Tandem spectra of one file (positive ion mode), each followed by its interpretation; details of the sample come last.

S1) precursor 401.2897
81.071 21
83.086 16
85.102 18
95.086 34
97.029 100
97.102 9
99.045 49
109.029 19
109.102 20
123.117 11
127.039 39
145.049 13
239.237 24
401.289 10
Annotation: The ion is C22H41O6+. (p = 1.00). RT 368 s.
Assigned peaks: 81.071 C6H9+; 83.086 C6H11+; 85.102 C6H13+; 95.086 C7H11+; 97.029 C5H5O2+; 97.102 C7H13+; 99.045 C5H7O2+; 109.029 C6H5O2+; 109.102 C8H13+; 123.117 C9H15+; 127.039 C6H7O3+; 145.049 C6H9O4+; 239.237 C16H31O+; 401.289 precursor

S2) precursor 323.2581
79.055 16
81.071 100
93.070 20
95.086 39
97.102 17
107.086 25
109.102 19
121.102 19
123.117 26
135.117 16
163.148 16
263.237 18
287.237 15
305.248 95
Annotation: The ion is C20H35O3+. (p = 1.00). RT 375 s.
Assigned peaks: 79.055 C6H7+; 81.071 C6H9+; 93.070 C7H9+; 95.086 C7H11+; 97.102 C7H13+; 107.086 C8H11+; 109.102 C8H13+; 123.117 C9H15+; 135.117 C10H15+; 163.148 C12H19+; 287.237 C20H31O+ loss of 2 H2O; 305.248 C20H33O2+ loss of H2O

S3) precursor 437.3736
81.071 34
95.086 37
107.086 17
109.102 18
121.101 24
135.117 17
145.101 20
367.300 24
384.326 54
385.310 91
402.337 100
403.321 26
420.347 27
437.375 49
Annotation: Ion C26H49N2O3+; neutral C26H48N2O3, RDBE 4; structure open. RT 368 s.
Assigned peaks: 81.071 C6H9+; 95.086 C7H11+; 107.086 C8H11+; 109.102 C8H13+; 135.117 C10H15+; 145.101 C11H13+; 384.326 C26H42NO+ loss of 2 H2O + NH3; 402.337 C26H44NO2+ loss of H2O + NH3; 420.347 C26H46NO3+ loss of NH3; 437.375 precursor

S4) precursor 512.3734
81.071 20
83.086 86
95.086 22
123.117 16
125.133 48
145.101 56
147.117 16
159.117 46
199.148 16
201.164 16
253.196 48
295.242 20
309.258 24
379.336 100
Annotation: Best ion formula, uncertain: C32H50NO4+. (p = 0.76). RT 384 s.
Assigned peaks: 81.071 C6H9+; 83.086 C6H11+; 95.086 C7H11+; 123.117 C9H15+; 125.133 C9H17+; 145.101 C11H13+; 147.117 C11H15+; 159.117 C12H15+; 201.164 C15H21+; 253.196 C19H25+; 295.242 C22H31+; 309.258 C23H33+; 379.336 C28H43+

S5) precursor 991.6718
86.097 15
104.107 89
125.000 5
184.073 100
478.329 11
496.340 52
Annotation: The ion is C48H101N2O14P2+. Class: Glycerophospholipids. (p = 0.98). RT 360 s.
Assigned peaks: 86.097 C5H12N+; 104.107 C5H14NO+; 125.000 C2H6O4P+; 184.073 C5H15NO4P+; 478.329 C24H49NO6P+

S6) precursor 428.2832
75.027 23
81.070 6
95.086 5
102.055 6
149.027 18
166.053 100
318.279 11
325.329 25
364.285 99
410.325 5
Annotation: Likely formula C23H41NO4S ([M+H]+, ion C23H42NO4S+). Class: Carboxylic acids and derivatives. (p = 0.97). RT 380 s.
Assigned peaks: 75.027 C3H7S+; 81.070 C6H9+; 95.086 C7H11+; 102.055 C4H8NO2+; 149.027 C5H9O3S+; 166.053 C5H12NO3S+; 364.285 C22H38NO3+ loss of CH4OS

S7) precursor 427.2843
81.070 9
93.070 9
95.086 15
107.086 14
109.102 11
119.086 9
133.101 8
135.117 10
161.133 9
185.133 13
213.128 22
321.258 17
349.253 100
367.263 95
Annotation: The ion is C27H39O4+. (p = 0.98). RT 363 s.
Assigned peaks: 81.070 C6H9+; 93.070 C7H9+; 95.086 C7H11+; 107.086 C8H11+; 109.102 C8H13+; 119.086 C9H11+; 133.101 C10H13+; 135.117 C10H15+; 161.133 C12H17+; 185.133 C14H17+; 213.128 C15H17O+; 321.258 C24H33+; 349.253 C25H33O+ loss of C2H6O3; 367.263 C25H35O2+ loss of C2H4O2

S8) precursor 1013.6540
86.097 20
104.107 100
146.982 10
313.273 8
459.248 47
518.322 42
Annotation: The ion is C48H100N2NaO14P2+. Class: Glycerophospholipids. (p = 0.99). RT 361 s.
Assigned peaks: 86.097 C5H12N+; 104.107 C5H14NO+; 146.982 C2H5NaO4P+; 518.322 C24H50NNaO7P+

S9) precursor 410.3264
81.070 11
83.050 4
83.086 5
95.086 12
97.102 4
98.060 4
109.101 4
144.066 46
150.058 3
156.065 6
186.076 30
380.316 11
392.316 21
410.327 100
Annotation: The ion is C24H44NO4+. (p = 0.98). RT 369 s.
Assigned peaks: 81.070 C6H9+; 83.050 C5H7O+; 83.086 C6H11+; 95.086 C7H11+; 97.102 C7H13+; 98.060 C5H8NO+; 109.101 C8H13+; 144.066 C6H10NO3+; 186.076 C8H12NO4+; 380.316 C23H42NO3+ loss of CH2O; 392.316 C24H42NO3+ loss of H2O; 410.327 precursor

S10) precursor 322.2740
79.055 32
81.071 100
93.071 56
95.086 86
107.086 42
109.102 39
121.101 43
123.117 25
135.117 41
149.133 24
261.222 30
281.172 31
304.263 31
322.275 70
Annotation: The ion is C20H36NO2+. (p = 1.00). RT 380 s.
Assigned peaks: 79.055 C6H7+; 81.071 C6H9+; 93.071 C7H9+; 95.086 C7H11+; 107.086 C8H11+; 109.102 C8H13+; 123.117 C9H15+; 135.117 C10H15+; 149.133 C11H17+; 261.222 C18H29O+ loss of C2H7NO; 322.275 precursor

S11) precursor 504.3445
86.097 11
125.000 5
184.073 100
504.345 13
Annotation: The ion is C26H51NO6P+. Class: Glycerophospholipids. (p = 0.95). RT 363 s.
Candidates for C26H50NO6P [M+H]+, with the chance of each: CCCCCC=CCC=CCCCCCCCC1OCC(COP(=O)([O-])OCC[N+](C)(C)C)O1: 0.07; not listed: 0.93
Assigned peaks: 86.097 C5H12N+; 125.000 C2H6O4P+; 184.073 C5H15NO4P+; 504.345 precursor

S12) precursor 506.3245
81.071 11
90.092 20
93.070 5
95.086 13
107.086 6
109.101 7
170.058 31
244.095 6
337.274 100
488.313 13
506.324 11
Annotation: Likely formula C25H48NO7P ([M+H]+, ion C25H49NO7P+). Class: Glycerophospholipids. (p = 0.98). RT 357 s.
Candidates for C25H48NO7P [M+H]+, with the chance of each: CCCCCC=CCC=CCCCCCCCC(=O)OC(CO)COP(=O)(O)OCCN(C)C: 0.25; CCCCCC=CCC=CCCCCCCCC(=O)OCC(O)COP(=O)(O)OCCN(C)C (in silico): 0.12; not listed: 0.63
Assigned peaks: 81.071 C6H9+; 90.092 C4H12NO+; 93.070 C7H9+; 95.086 C7H11+; 107.086 C8H11+; 109.101 C8H13+; 170.058 C4H13NO4P+; 244.095 C7H19NO6P+; 337.274 C21H37O3+; 506.324 precursor

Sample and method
Species: Mus musculus
Mass spectrometer: Q Exactive
Sample: method: C18 reverse phase, ESI positive, Q Exactive, microflow; material: feces; extract: methanol-water (4:1)
Project: 09182020 Mouse diet study microflow
